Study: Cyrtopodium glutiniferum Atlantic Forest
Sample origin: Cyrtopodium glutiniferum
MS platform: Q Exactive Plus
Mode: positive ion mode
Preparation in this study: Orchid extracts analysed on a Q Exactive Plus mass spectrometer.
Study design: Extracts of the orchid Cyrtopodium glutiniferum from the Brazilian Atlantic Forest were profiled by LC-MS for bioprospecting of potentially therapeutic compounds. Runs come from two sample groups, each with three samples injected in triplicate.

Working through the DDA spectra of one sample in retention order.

{"Title": 1, "PrecursorMz": 161.1285, "RtSec": 159, "PrecursorCharge": "1+", "mass_to_charge": [72.045,72.081,161.129,144.066,143.118,98.061,60.045,85.029,73.048], "I": [100.0,21.3,12.1,10.2,8.0,5.8,5.1,4.4,4.2], "label": ["C3H6NO+ loss of C4H11NO","C4H10N+ loss of C3H7NO2","C7H17N2O2+ (precursor)","","C7H15N2O+ loss of H2O","C5H8NO+ loss of C2H9NO","C2H6NO+","C4H5O2+ loss of C3H12N2",""]}
Ion formula C7H17N2O2+; adduct and structure open. Class: Organic carbonic acids and derivatives. Estimated probability 1.00.

{"Title": 2, "PrecursorMz": 289.1394, "RtSec": 159, "PrecursorCharge": "1+", "mass_to_charge": [126.092,84.081,271.129,127.095,189.124,101.024,85.085], "I": [100.0,71.4,11.1,9.3,5.1,4.8,4.1], "label": ["C7H12NO+","C5H10N+","C12H19N2O5+ loss of H2O","","C8H17N2O3+","C4H5O3+",""]}
Likely formula C12H20N2O6 ([M+H]+, ion C12H21N2O6+). Class: Carboxylic acids and derivatives. Estimated probability 1.00.
Chance of each structure for C12H20N2O6 [M+H]+: 15% 6-acetamido-2-(3-carboxypropanoylamino)hexanoic acid, CC(=O)NCCCCC(NC(=O)CCC(=O)O)C(=O)O (in silico); 5% CC(=O)NC(CCCCNC(=O)CCC(=O)O)C(=O)O (in silico); 80% something else

{"Title": 3, "PrecursorMz": 172.1333, "RtSec": 159, "PrecursorCharge": "1+", "mass_to_charge": [100.076,117.103,99.092,172.133,113.097,109.102,95.086,154.123,69.071,154.087,112.112,131.118,130.123,70.066,86.097,126.092,126.055], "I": [100.0,25.6,25.0,19.3,16.2,12.9,12.6,12.5,11.3,9.6,7.1,6.0,6.0,5.2,5.1,4.8,4.7], "label": ["C5H10NO+ loss of C4H8O","","","C9H18NO2+ (precursor)","C7H13O+ loss of C2H5NO","C8H13+ loss of CH5NO2","C7H11+ loss of C2H7NO2","C9H16NO+ loss of H2O","C5H9+","","C7H14N+ loss of C2H4O2","","C7H16NO+ loss of C2H2O","C4H8N+","C5H12N+ loss of C4H6O2","C7H12NO+ loss of C2H6O",""]}
Ion formula C9H18NO2+; adduct and structure open. Estimated probability 0.98.

{"Title": 4, "PrecursorMz": 152.0707, "RtSec": 159, "PrecursorCharge": "1+", "mass_to_charge": [110.060,152.071,83.050,82.066,107.050,79.055,125.060,124.076,134.060,111.064,111.045,96.081,95.050,108.045,135.092,125.071,81.034,80.050], "I": [100.0,56.6,55.1,47.1,35.5,13.6,13.0,12.4,11.3,10.4,10.0,9.8,8.4,7.6,7.0,6.9,6.8,5.6], "label": ["C6H8NO+ loss of C2H2O","C8H10NO2+ (precursor)","C5H7O+ loss of C3H3NO","C5H8N+ loss of C3H2O2","C7H7O+ loss of CH3NO","C6H7+ loss of C2H3NO2","C7H9O2+ loss of HCN","C7H10NO+ loss of CO","C8H8NO+ loss of H2O","","C6H7O2+ loss of C2H3N","C6H10N+ loss of C2O2","C6H7O+ loss of C2H3NO","C6H6NO+ loss of C2H4O","","","C5H5O+ loss of C3H5NO","C5H6N+ loss of C3H4O2"]}
Ion formula C8H10NO2+; adduct and structure open. Estimated probability 1.00.

{"Title": 5, "PrecursorMz": 285.1083, "RtSec": 159, "PrecursorCharge": "1+", "mass_to_charge": [208.061,250.071,180.066,225.087,107.050,232.061,222.076,182.081,136.076,84.081,207.077,285.109,251.075,152.071,209.064,70.066,161.071,162.076], "I": [100.0,89.3,71.9,59.5,40.2,36.4,31.5,31.0,26.5,19.1,17.1,16.3,14.8,14.4,13.3,13.3,13.2,11.4], "label": ["C10H10NO4+ loss of C2H7NO2","C12H12NO5+ loss of H2O + NH3","C9H10NO3+","C10H13N2O4+ loss of C2H4O2","C7H7O+","C12H10NO4+ loss of 2 H2O + NH3","C11H12NO4+ loss of CH5NO2","C9H12NO3+","C8H10NO+","C5H10N+","C10H11N2O3+ loss of C2H6O3","C12H17N2O6+ (precursor)","","C8H10NO2+","","C4H8N+","C9H9N2O+","C6H12NO4+"]}
Ion formula C12H17N2O6+; adduct and structure open. Estimated probability 0.99.

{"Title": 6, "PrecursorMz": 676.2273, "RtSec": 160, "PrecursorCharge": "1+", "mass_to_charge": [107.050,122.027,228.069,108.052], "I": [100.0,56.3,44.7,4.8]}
No annotation.

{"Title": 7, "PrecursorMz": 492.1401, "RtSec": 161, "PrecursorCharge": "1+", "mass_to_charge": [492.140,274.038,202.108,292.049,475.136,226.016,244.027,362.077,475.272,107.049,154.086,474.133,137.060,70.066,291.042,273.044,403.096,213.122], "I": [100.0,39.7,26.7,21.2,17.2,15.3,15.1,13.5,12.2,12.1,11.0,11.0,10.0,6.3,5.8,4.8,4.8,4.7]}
Unassigned.

{"Title": 8, "PrecursorMz": 546.2021, "RtSec": 161, "PrecursorCharge": "1+", "mass_to_charge": [187.060,205.071,85.029,127.039,109.029,163.060,97.029,86.097,252.072,145.050,69.034,81.034,99.045,188.063,61.029,70.066,349.114,101.071], "I": [100.0,73.1,68.1,43.8,33.8,32.3,24.9,24.0,23.6,22.0,18.5,14.1,6.7,5.7,5.7,5.7,5.6,5.0], "label": ["C8H11O5+","C8H13O6+","C4H5O2+","C6H7O3+","C6H5O2+","C6H11O5+","C5H5O2+","","C8H14NO8+","C6H9O4+","C4H5O+","C5H5O+","C5H7O2+","","C2H5O2+","","C14H21O10+",""]}
Ion formula C20H36NO16+; adduct and structure open. Estimated probability 0.99.

{"Title": 9, "PrecursorMz": 182.0814, "RtSec": 162, "PrecursorCharge": "1+", "mass_to_charge": [182.082,154.086,136.076,124.076,110.061,164.071,96.081,155.090,70.066,122.061,108.081,109.065,137.060,81.071,137.071,152.071,93.070,94.066], "I": [100.0,84.0,31.2,26.1,18.6,13.1,13.0,10.3,10.1,9.9,9.2,8.3,7.5,6.4,5.9,5.7,5.1,4.0], "label": ["C9H12NO3+ (precursor)","C8H12NO2+ loss of CO","C8H10NO+ loss of CH2O2","C7H10NO+ loss of C2H2O2","C6H8NO+ loss of C3H4O2","C9H10NO2+ loss of H2O","C6H10N+ loss of C3H2O3","","C4H8N+","C7H8NO+ loss of C2H4O2","C7H10N+ loss of C2H2O3","C7H9O+ loss of C2H3NO2","C8H9O2+ loss of CH3NO","C6H9+","","C8H10NO2+ loss of CH2O","C7H9+ loss of C2H3NO3","C6H8N+ loss of C3H4O3"]}
Ion formula C9H12NO3+; adduct and structure open. Estimated probability 0.99.

{"Title": 10, "PrecursorMz": 334.1861, "RtSec": 163, "PrecursorCharge": "1+", "mass_to_charge": [84.081,334.187,137.060,131.071,73.066,144.102,85.029,70.066,86.097,85.085,288.144,138.063,107.049,159.077], "I": [100.0,59.0,35.9,24.3,22.3,18.6,9.5,8.3,7.6,7.1,6.2,5.6,4.5,4.3], "label": ["C5H10N+","C15H28NO7+ (precursor)","C8H9O2+","C6H11O3+","C4H9O+","C7H14NO2+","C4H5O2+","C4H8N+","C5H12N+","","","","C7H7O+",""]}
Best formula C15H27NO7 as [M+H]+; not identified further.

{"Title": 11, "PrecursorMz": 174.0763, "RtSec": 163, "PrecursorCharge": "1+", "mass_to_charge": [72.045,98.985,85.029,70.066,174.077,69.071,86.061,97.029,72.081,87.045,128.071,73.065,156.102,114.055,84.081,85.065,112.076,97.077], "I": [100.0,19.8,13.4,12.5,12.2,11.5,9.8,9.6,9.3,9.2,9.0,8.8,8.8,7.9,7.6,7.1,6.9,6.4], "label": ["C3H6NO+","","C4H5O2+ loss of C3H7NO2","C4H8N+","C7H12NO4+ (precursor)","C5H9+","C4H8NO+ loss of C3H4O3","C5H5O2+ loss of C2H7NO2","C4H10N+","C4H7O2+ loss of C3H5NO2","C6H10NO2+ loss of CH2O2","C4H9O+","","C5H8NO2+ loss of C2H4O2","C5H10N+ loss of C2H2O4","C5H9O+ loss of C2H3NO3","C6H10NO+ loss of CH2O3",""]}
Ion formula C7H12NO4+; adduct and structure open. Estimated probability 1.00.

{"Title": 12, "PrecursorMz": 531.1687, "RtSec": 165, "PrecursorCharge": "1+", "mass_to_charge": [531.169,347.096,206.055,348.099,203.053,259.079,185.042,369.116,245.064,70.066,136.062,107.050,331.100,86.097,201.037,85.029,207.063], "I": [100.0,14.9,3.8,2.4,2.3,2.1,2.1,1.9,1.5,1.4,1.4,1.2,0.9,0.8,0.8,0.7,0.6], "label": ["C21H32NaO14+ (precursor)","C12H20NaO10+","C9H11NaO4+•","","C6H12NaO6+","","C6H10NaO5+","C15H22NaO9+","C8H14NaO7+","","","C7H7O+","","","C6H10NaO6+","C4H5O2+","C9H12NaO4+"]}
Likely formula C21H32O14 ([M+Na]+, ion C21H32NaO14+). Estimated probability 0.99.
Chance of each structure for C21H32O14 [M+Na]+: 16% COc1cc(CO)cc(OC)c1OC1OC(COC2OC(CO)C(O)C(O)C2O)C(O)C(O)C1O; 84% something else

{"Title": 13, "PrecursorMz": 191.1181, "RtSec": 166, "PrecursorCharge": "1+", "mass_to_charge": [85.077,107.050,191.118,133.065,108.053,105.070,86.080,145.077,164.070], "I": [100.0,97.3,53.3,10.6,8.4,5.5,5.0,4.6,4.4], "label": ["C4H9N2+","C7H7O+ loss of C4H8N2","C11H15N2O+ (precursor)","C9H9O+ loss of C2H6N2","","C8H9+ loss of C3H6N2O","","C9H9N2+ loss of C2H6O",""]}
Ion formula C11H15N2O+; adduct and structure open. Estimated probability 0.99.

{"Title": 14, "PrecursorMz": 230.1025, "RtSec": 166, "PrecursorCharge": "1+", "mass_to_charge": [85.029,98.061,111.092,86.061,184.097,124.076,230.102,212.092,97.029,121.065,69.034,126.092,194.082,84.081,81.034,166.087,70.066,127.039], "I": [100.0,99.4,95.6,91.6,90.6,89.5,86.4,66.0,61.9,53.8,52.4,48.9,47.5,43.1,38.6,38.1,37.7,35.3], "label": ["C4H5O2+","C5H8NO+","","C4H8NO+","C9H14NO3+ loss of CH2O2","C7H10NO+","C10H16NO5+ (precursor)","C10H14NO4+ loss of H2O","C5H5O2+","C8H9O+","C4H5O+","C7H12NO+","C10H12NO3+ loss of 2 H2O","C5H10N+","C5H5O+","C9H12NO2+ loss of CH2O2 + H2O","C4H8N+","C6H7O3+"]}
Ion formula C10H16NO5+; adduct and structure open. Estimated probability 1.00.
Chance of each structure for C10H17NO6 [M+H-H2O]+: 17% Linamarin, CC(C)(C#N)OC1OC(CO)C(O)C(O)C1O; 83% something else

{"Title": 15, "PrecursorMz": 444.2081, "RtSec": 167, "PrecursorCharge": "1+", "mass_to_charge": [85.029,145.050,127.039,97.029,325.112,70.066,69.034,163.060,85.065,109.029,229.108,72.082,81.034,91.039,137.060,121.065,122.071,84.081], "I": [100.0,62.4,46.3,27.0,21.6,19.7,18.4,18.1,15.6,14.3,13.0,11.2,10.6,10.1,9.4,8.9,8.7,8.5], "label": ["C4H5O2+","C6H9O4+","C6H7O3+","C5H5O2+","","","C4H5O+","C6H11O5+","C5H9O+","C6H5O2+","C11H17O5+","","C5H5O+","C3H7O3+","C8H9O2+","C8H9O+","",""]}
Likely formula C17H30O12 ([M+NH4]+, ion C17H34NO12+). Estimated probability 0.98.

{"Title": 16, "PrecursorMz": 318.2027, "RtSec": 167, "PrecursorCharge": "1+", "mass_to_charge": [86.097,72.082,185.165,302.150,213.160,70.066,107.050,156.102,84.045,84.081,110.072,143.118,214.163,126.055,87.100,187.108,301.117,69.071], "I": [100.0,58.3,31.7,31.2,25.9,23.8,17.3,11.7,9.9,8.9,8.9,8.4,8.0,7.7,7.3,4.5,4.2,4.1], "label": ["C5H12N+","C4H10N+","C10H21N2O+","","C11H21N2O2+","C4H8N+","C7H7O+","C8H14NO2+","C4H6NO+","C5H10N+","C5H8N3+","C7H15N2O+","","C6H8NO2+","","C8H15N2O3+","","C5H9+"]}
Likely formula C14H27N3O5 ([M+H]+, ion C14H28N3O5+). Class: Polypeptides. Estimated probability 0.94.
Chance of each structure for C14H27N3O5 [M+H]+: 13% Val-Ile-Ser, CCC(C)C(NC(=O)C(N)C(C)C)C(=O)NC(CO)C(=O)O; 6% Val-Leu-Ser, CC(C)CC(NC(=O)C(N)C(C)C)C(=O)NC(CO)C(=O)O; 6% Ile-Val-Ser, CCC(C)C(N)C(=O)NC(C(=O)NC(CO)C(=O)O)C(C)C; 3% Leu-Val-Ser, CC(C)CC(N)C(=O)NC(C(=O)NC(CO)C(=O)O)C(C)C; 72% something else

{"Title": 17, "PrecursorMz": 171.0653, "RtSec": 168, "PrecursorCharge": "1+", "mass_to_charge": [139.039,111.045,140.043,65.039,83.050,171.066,112.048,68.998], "I": [100.0,62.7,14.7,10.8,7.5,7.5,7.2,4.3], "label": ["C7H7O3+ loss of CH4O","C6H7O2+ loss of C2H4O2","","C5H5+","C5H7O+ loss of C3H4O3","C8H11O4+ (precursor)","",""]}
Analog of 2,6-Dimethoxy-4-methylphenol (COc1cc(C)cc(OC)c1O); mass difference +1.9793, +O -CH2. Formula C8H10O4, [M+H]+. Treat the relationship as a lead only.

{"Title": 18, "PrecursorMz": 310.1498, "RtSec": 169, "PrecursorCharge": "1+", "mass_to_charge": [113.060,131.071,292.118,120.081,132.082,264.124,85.029,166.087,107.050,70.066,293.122,91.055,244.097,97.029,246.113,112.040,127.040,87.032], "I": [100.0,72.4,48.0,36.7,32.8,31.5,20.4,19.0,18.6,17.4,17.2,15.2,13.8,13.6,13.3,11.5,11.0,9.8], "label": ["C6H9O2+","C6H11O3+","","","","","C4H5O2+","C9H12NO2+","C7H7O+","","","C7H7+","","C5H5O2+","","","C6H7O3+",""]}
Ion formula C12H24NO8+; adduct and structure open. Estimated probability 1.00.

{"Title": 19, "PrecursorMz": 224.0920, "RtSec": 169, "PrecursorCharge": "1+", "mass_to_charge": [224.092,127.039,98.061,96.045,134.097,93.071,121.065,178.086,165.055,206.081,150.092,160.076,84.081,97.053,107.050,129.055,161.108,79.055], "I": [100.0,96.1,93.7,90.4,56.0,53.1,44.6,43.7,42.1,38.6,35.8,31.2,26.7,24.2,21.3,21.0,20.6,20.1], "label": ["C11H14NO4+ (precursor)","C6H7O3+ loss of C5H7NO","C5H8NO+","C5H6NO+","C9H12N+ loss of C2H2O4","C7H9+","C8H9O+","C10H12NO2+ loss of CH2O2","C9H9O3+ loss of C2H5NO","C11H12NO3+ loss of H2O","C9H12NO+ loss of C2H2O3","C10H10NO+ loss of CH2O2 + H2O","C5H10N+","","C7H7O+","C6H9O3+ loss of C5H5NO","","C6H7+"]}
Ion formula C11H14NO4+; adduct and structure open. Possibly formed in the source. Estimated probability 0.99.

{"Title": 20, "PrecursorMz": 227.1029, "RtSec": 169, "PrecursorCharge": "1+", "mass_to_charge": [106.066,210.077,166.087,84.081,227.103,192.066,184.097,107.050,100.113,148.076,70.066,98.061,185.091,168.065,181.134,116.071,149.108,182.082], "I": [100.0,69.8,58.6,57.0,46.5,40.3,31.3,31.2,27.9,27.7,21.7,19.6,19.5,18.6,18.6,18.5,17.8,16.9], "label": ["C7H8N+","C10H12NO4+ loss of NH3","C9H12NO2+ loss of CH3NO2","C5H10N+","C10H15N2O4+ (precursor)","C10H10NO3+ loss of H2O + NH3","C9H14NO3+ loss of HNCO","C7H7O+","","C9H10NO+ loss of CH5NO3","C4H8N+","C5H8NO+","","C8H10NO3+ loss of C2H5NO","","C5H10NO2+","C9H13N2+ loss of CH2O4","C9H12NO3+ loss of CH3NO"]}
Likely formula C10H14N2O4 ([M+H]+, ion C10H15N2O4+). Estimated probability 0.78.
Chance of each structure for C10H14N2O4 [M+H]+: 9% Porphobilinogen, NCc1[nH]cc(CCC(=O)O)c1CC(=O)O; 4% 5-amino-2-(furan-2-ylmethylamino)-5-oxopentanoic acid, NC(=O)CCC(NCc1ccco1)C(=O)O; 87% something else

{"Title": 21, "PrecursorMz": 360.1194, "RtSec": 169, "PrecursorCharge": "1+", "mass_to_charge": [360.120,110.072,314.114,296.104,136.051,133.065,163.061,85.029,184.097,137.060,315.117,297.106,107.050,145.050,342.109,127.039,154.086,177.055], "I": [100.0,61.1,36.7,35.1,19.9,17.1,12.6,10.0,9.1,8.8,7.9,6.3,6.3,5.6,5.4,4.7,4.7,4.1], "label": ["C17H18N3O6+ (precursor)","C5H8N3+","C16H16N3O4+ loss of CH2O2","C16H14N3O3+ loss of CH2O2 + H2O","C6H6N3O+","C9H9O+","C6H11O5+","C4H5O2+","C9H14NO3+","C8H9O2+","","","C7H7O+","C6H9O4+","C17H16N3O5+ loss of H2O","C6H7O3+","C8H12NO2+","C10H9O3+"]}
Likely formula C17H17N3O6 ([M+H]+, ion C17H18N3O6+). Class: Carboxylic acids and derivatives. Estimated probability 0.87.

{"Title": 22, "PrecursorMz": 276.1081, "RtSec": 171, "PrecursorCharge": "1+", "mass_to_charge": [138.055,193.098,126.055,84.045,121.065,81.034,137.060,211.072,144.066,107.050,85.029,168.066,141.066,186.076,98.061,96.045,127.039,258.130], "I": [100.0,95.7,47.5,37.4,29.1,23.4,23.2,22.8,20.5,20.0,19.0,18.4,18.0,17.6,17.0,15.5,14.4,14.2], "label": ["C7H8NO2+","","C6H8NO2+","C4H6NO+","C8H9O+","C5H5O+","C8H9O2+","","C6H10NO3+","C7H7O+","C4H5O2+","C8H10NO3+","","C8H12NO4+ loss of C3H6O3","C5H8NO+","C5H6NO+","C6H7O3+",""]}
Ion formula C11H18NO7+; adduct and structure open. Estimated probability 1.00.
Chance of each structure: 5% CC(O)=NC1C2OCC(O2)C(O)C1OC(C)C(=O)O as [M+H]+; 4% N-Acetylmuramic Acid, CC(=O)NC1C(O)OC(CO)C(O)C1OC(C)C(=O)O as [M+H-H2O]+; 4% C=CC(=O)N(C(C)=O)C1C(O)OC(CO)C(O)C1O as [M+H]+; 87% something else

{"Title": 23, "PrecursorMz": 219.1342, "RtSec": 172, "PrecursorCharge": "1+", "mass_to_charge": [90.056,60.045,132.102,86.097,202.108,184.097,173.129,124.076,116.035,201.102,219.134,85.066,72.045,98.024,103.076,95.061,107.050,95.050], "I": [100.0,70.3,45.9,45.8,35.0,20.6,20.5,17.5,14.9,12.5,11.7,9.4,8.0,8.0,7.0,6.7,6.7,5.9], "label": ["C3H8NO2+","C2H6NO+","C6H14NO2+ loss of C3H5NO2","C5H12N+","C9H16NO4+ loss of NH3","C9H14NO3+ loss of H2O + NH3","C8H17N2O2+ loss of CH2O2","C7H10NO+ loss of C2H9NO3","C4H6NO3+","","C9H19N2O4+ (precursor)","C5H9O+","C3H6NO+","C4H4NO2+","C5H11O2+","C5H7N2+","C7H7O+","C6H7O+"]}
Likely formula C9H18N2O4 ([M+H]+, ion C9H19N2O4+). Estimated probability 0.94.
Chance of each structure for C9H18N2O4 [M+H]+: 47% Pantothenamide, CC(C)(CO)C(O)C(=O)NCCC(N)=O; 4% CC(C)(CN)C(O)C(=O)NCCC(=O)O; 49% something else

{"Title": 24, "PrecursorMz": 405.1986, "RtSec": 172, "PrecursorCharge": "1+", "mass_to_charge": [100.076,387.188,116.071,117.103,168.066,133.097,193.061,227.103,388.193,178.050,345.178,201.087,70.066,359.193,237.087,195.077,327.167,73.077], "I": [100.0,64.6,23.0,22.1,18.6,14.6,13.2,12.1,11.8,10.6,9.6,8.4,8.0,7.8,7.5,6.9,6.5,6.0], "label": ["C5H10NO+","C16H27N4O7+ loss of H2O","C5H10NO2+","C5H13N2O+","C8H10NO3+","C5H13N2O2+","C9H9N2O3+","C10H15N2O4+","","C9H8NO3+","C14H25N4O6+ loss of C2H4O2","C8H13N2O4+","C4H8N+","C15H27N4O6+ loss of CH2O2","","C9H11N2O3+","C14H23N4O5+ loss of C2H6O3","C3H9N2+"]}
Likely formula C16H28N4O8 ([M+H]+, ion C16H29N4O8+). Estimated probability 0.99.
Chance of each structure for C16H28N4O8 [M+H]+: 52% CC(=O)NCCCNC(=O)CC(O)(CC(=O)NCCCN(O)C(C)=O)C(=O)O; 48% something else

{"Title": 25, "PrecursorMz": 290.1236, "RtSec": 173, "PrecursorCharge": "1+", "mass_to_charge": [254.103,107.050,128.071,84.081,290.120,97.029,272.112,85.029,272.150,88.040,137.060,70.066,121.065,127.039,182.082,111.044,273.089,184.097], "I": [100.0,59.7,56.7,51.0,43.9,36.5,36.2,34.8,31.9,31.0,30.1,29.7,28.5,28.5,27.2,25.9,24.5,22.7], "label": ["C12H16NO5+ loss of 2 H2O","C7H7O+","C6H10NO2+","C5H10N+","","C5H5O2+","","C4H5O2+","","C3H6NO2+","C8H9O2+","C4H8N+","C8H9O+","C6H7O3+","C9H12NO3+","C6H7O2+","","C9H14NO3+"]}
Likely formula C12H19NO7 ([M+H]+, ion C12H20NO7+). Estimated probability 0.76.

{"Title": 26, "PrecursorMz": 473.3084, "RtSec": 173, "PrecursorCharge": "1+", "mass_to_charge": [129.103,84.081,473.309,72.082,143.118,85.029,398.279,86.097,303.203,180.088,154.086,130.107,205.071,299.208,70.066,133.086,145.050,187.061], "I": [100.0,50.2,47.5,24.4,12.1,8.3,8.2,6.9,6.8,5.8,5.6,5.6,5.3,5.2,4.9,4.6,4.1,4.0], "label": ["C6H13N2O+","C5H10N+","C21H41N6O6+ (precursor)","C4H10N+","C7H15N2O+","C4H5O2+","","C5H12N+","","","C8H12NO2+","","C8H13O6+","","C4H8N+","","C6H9O4+","C8H11O5+"]}
Likely formula C21H40N6O6 ([M+H]+, ion C21H41N6O6+). Class: Polypeptides. Estimated probability 1.00.

{"Title": 27, "PrecursorMz": 216.0869, "RtSec": 174, "PrecursorCharge": "1+", "mass_to_charge": [72.082,152.071,81.034,170.082,86.061,198.076,155.071,70.066,111.045,174.092,173.082,129.055,145.074,188.092,83.050,69.034,142.087,171.093], "I": [100.0,73.7,61.7,56.4,42.1,41.8,34.8,34.0,33.0,30.9,26.4,25.8,25.7,25.4,24.9,20.1,19.8,19.6], "label": ["C4H10N+","C8H10NO2+ loss of CH2O2 + H2O","C5H5O+","C8H12NO3+ loss of CH2O2","C4H8NO+","C9H12NO4+ loss of H2O","C8H11O3+ loss of CH3NO2","C4H8N+","C6H7O2+","","C8H13O4+ loss of HNCO","C6H9O3+ loss of C3H5NO2","","C8H14NO4+ loss of CO","C5H7O+","C4H5O+","C7H12NO2+ loss of C2H2O3",""]}
Ion formula C9H14NO5+; adduct and structure open. Estimated probability 0.99.

{"Title": 28, "PrecursorMz": 234.0974, "RtSec": 175, "PrecursorCharge": "1+", "mass_to_charge": [72.081,188.092,142.087,89.024,71.013,118.087,217.098,73.085,189.097,116.035], "I": [100.0,50.3,15.3,14.2,12.5,11.7,6.2,5.9,5.8,5.2], "label": ["C4H10N+","C8H14NO4+ loss of CH2O2","C7H12NO2+ loss of C2H4O4","C3H5O3+","C3H3O2+","C5H12NO2+","","","","C4H6NO3+"]}
Likely formula C9H15NO6 ([M+H]+, ion C9H16NO6+). Estimated probability 0.99.
Chance of each structure for C9H15NO6 [M+H]+: 45% CC(C)C(NC(=O)CC(O)C(=O)O)C(=O)O; 26% CC(C)C(NC(=O)C(O)CC(=O)O)C(=O)O; 29% something else

{"Title": 29, "PrecursorMz": 353.1711, "RtSec": 175, "PrecursorCharge": "1+", "mass_to_charge": [72.082,107.050,247.129,148.061,248.133,353.172,130.050,108.053,192.102,84.045,102.056,137.060], "I": [100.0,97.1,95.8,37.2,15.0,12.1,8.6,7.6,7.0,6.5,5.5,4.7], "label": ["C4H10N+","C7H7O+","C10H19N2O5+","C5H10NO4+","","C17H25N2O6+ (precursor)","C5H8NO3+","","C11H14NO2+","C4H6NO+","C4H8NO2+","C8H9O2+"]}
Likely formula C17H24N2O6 ([M+H]+, ion C17H25N2O6+). Estimated probability 0.93.
